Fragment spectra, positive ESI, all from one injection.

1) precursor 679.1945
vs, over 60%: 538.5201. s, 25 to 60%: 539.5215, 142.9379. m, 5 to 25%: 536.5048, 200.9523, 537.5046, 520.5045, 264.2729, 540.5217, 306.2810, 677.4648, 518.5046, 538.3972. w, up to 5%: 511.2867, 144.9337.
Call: Unknown. Retention 9.2 min.

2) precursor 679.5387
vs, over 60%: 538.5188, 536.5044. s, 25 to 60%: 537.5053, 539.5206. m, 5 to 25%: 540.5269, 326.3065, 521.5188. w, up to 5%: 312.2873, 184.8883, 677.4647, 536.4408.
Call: [M+H]+ of PE-Cer 34:0;O3, C36H75N2O7P. Retention 9.4 min.
Peak assignments: 536.4408 C29H63NO5P+ | 536.5044 C34H66NO3+ | 538.5188 C34H68NO3+

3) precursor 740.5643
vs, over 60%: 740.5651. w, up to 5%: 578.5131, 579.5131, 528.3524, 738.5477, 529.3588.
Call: [M+Na]+ of HexCer 34:0;O3, C40H79NO9. Another ion of the same compound would help confirm this. Retention 9.4 min.

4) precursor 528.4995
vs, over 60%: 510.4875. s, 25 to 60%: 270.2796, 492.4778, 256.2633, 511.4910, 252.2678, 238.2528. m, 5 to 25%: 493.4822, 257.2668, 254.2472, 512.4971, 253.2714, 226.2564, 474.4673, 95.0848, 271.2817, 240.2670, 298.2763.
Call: Ion C32H66NO4+, likely [M+H]+ of C32H65NO4; structure open. Retention 9.6 min.
Peak assignments: 95.0848 C7H11+ | 238.2528 C16H32N+ | 240.2670 C16H34N+ | 252.2678 C17H34N+ | 254.2472 C16H32NO+ | 256.2633 C16H34NO+ | 270.2796 C17H36NO+ | 474.4673 C32H60NO+ loss of 3 H2O | 492.4778 C32H62NO2+ loss of 2 H2O | 510.4875 C32H64NO3+ loss of H2O

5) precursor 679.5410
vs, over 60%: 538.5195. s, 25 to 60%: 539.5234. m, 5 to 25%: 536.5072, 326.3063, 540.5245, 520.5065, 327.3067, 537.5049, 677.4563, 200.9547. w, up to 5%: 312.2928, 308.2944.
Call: [M+H]+ of PE-Cer 34:0;O3, C36H75N2O7P. Retention 9.7 min.
Peak assignments: 308.2944 C20H38NO+ | 520.5065 C34H66NO2+ | 538.5195 C34H68NO3+

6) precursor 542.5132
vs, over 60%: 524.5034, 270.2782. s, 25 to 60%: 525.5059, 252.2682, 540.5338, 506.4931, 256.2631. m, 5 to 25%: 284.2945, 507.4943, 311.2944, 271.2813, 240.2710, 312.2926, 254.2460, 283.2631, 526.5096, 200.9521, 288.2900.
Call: Ion C33H68NO4+, likely [M+H]+ of C33H67NO4; structure open. Retention 9.8 min.
Peak assignments: 252.2682 C17H34N+ | 256.2631 C16H34NO+ | 270.2782 C17H36NO+ | 283.2631 C18H35O2+ | 284.2945 C18H38NO+ | 288.2900 C17H38NO2+ | 311.2944 C20H39O2+ | 506.4931 C33H64NO2+ loss of 2 H2O | 524.5034 C33H66NO3+ loss of H2O

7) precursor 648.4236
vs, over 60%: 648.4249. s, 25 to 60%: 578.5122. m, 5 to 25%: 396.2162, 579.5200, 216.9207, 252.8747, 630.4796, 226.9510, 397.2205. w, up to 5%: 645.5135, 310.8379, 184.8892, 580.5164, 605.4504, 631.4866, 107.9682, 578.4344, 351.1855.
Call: No confident match or formula. Retention 10.0 min.

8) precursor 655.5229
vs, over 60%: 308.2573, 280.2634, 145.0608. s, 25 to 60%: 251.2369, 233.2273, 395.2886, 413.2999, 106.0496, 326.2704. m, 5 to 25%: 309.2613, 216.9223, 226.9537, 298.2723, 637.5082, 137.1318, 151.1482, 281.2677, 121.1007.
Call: Ion C37H71N2O7+, likely [M+H]+ of C37H70N2O7; structure open. Retention 10.0 min.
Peak assignments: 106.0496 C3H8NO3+ | 121.1007 C9H13+ | 137.1318 C10H17+ | 145.0608 C5H9N2O3+ | 151.1482 C11H19+ | 251.2369 C17H31O+ | 280.2634 C18H34NO+ | 298.2723 C18H36NO2+ | 308.2573 C19H34NO2+ | 326.2704 C22H34N2+• | 395.2886 C22H39N2O4+ | 413.2999 C22H41N2O5+
Candidates for C37H70N2O7 [M+H]+, with the chance of each: CC(C)CCCCCCCCCCCC(=O)OC(CCCCCCCCCCCC(C)C)CC(=O)NCC(=O)NC(CO)C(=O)O: 0.49 | NAGlySer 15:0/17:0, CCCCCCCCCCCCCCC(=O)OC(CCCCCCCC)CCCCCCCC(=O)NCC(=O)NC(CO)C(=O)O: 0.05 | other: 0.46

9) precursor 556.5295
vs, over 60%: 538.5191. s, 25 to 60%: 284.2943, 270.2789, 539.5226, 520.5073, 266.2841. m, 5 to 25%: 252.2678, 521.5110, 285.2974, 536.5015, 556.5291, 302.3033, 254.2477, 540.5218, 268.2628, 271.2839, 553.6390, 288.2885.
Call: Ion C34H70NO4+, likely [M+H]+ of C34H69NO4; structure open. Retention 10.1 min.
Peak assignments: 252.2678 C17H34N+ | 254.2477 C16H32NO+ | 266.2841 C18H36N+ | 268.2628 C17H34NO+ | 270.2789 C17H36NO+ | 284.2943 C18H38NO+ | 288.2885 C17H38NO2+ | 302.3033 C18H40NO2+ | 520.5073 C34H66NO2+ loss of 2 H2O | 538.5191 C34H68NO3+ loss of H2O | 556.5291 C34H70NO4+ precursor

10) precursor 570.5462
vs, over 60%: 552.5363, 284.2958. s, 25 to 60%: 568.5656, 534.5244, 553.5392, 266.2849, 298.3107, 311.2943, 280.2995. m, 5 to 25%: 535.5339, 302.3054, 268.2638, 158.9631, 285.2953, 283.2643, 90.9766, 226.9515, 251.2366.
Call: [M+H]+ of Cer 35:0;O3, C35H71NO4. Retention 10.5 min.
Peak assignments: 251.2366 C17H31O+ | 266.2849 C18H36N+ | 268.2638 C17H34NO+ | 280.2995 C19H38N+ | 298.3107 C19H40NO+ | 302.3054 C18H40NO2+ | 311.2943 C20H39O2+ | 534.5244 C35H68NO2+ loss of 2 H2O | 552.5363 C35H70NO3+ loss of H2O

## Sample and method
Source: Mus musculus
MS platform: maXis
Method: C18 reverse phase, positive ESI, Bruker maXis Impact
Material: feces
Time: day 10
Health: healthy
Sex: male
Treatment: Salmonella infection
Extract: 50% methanol
Title: SEED - Mouse Fecal Samples
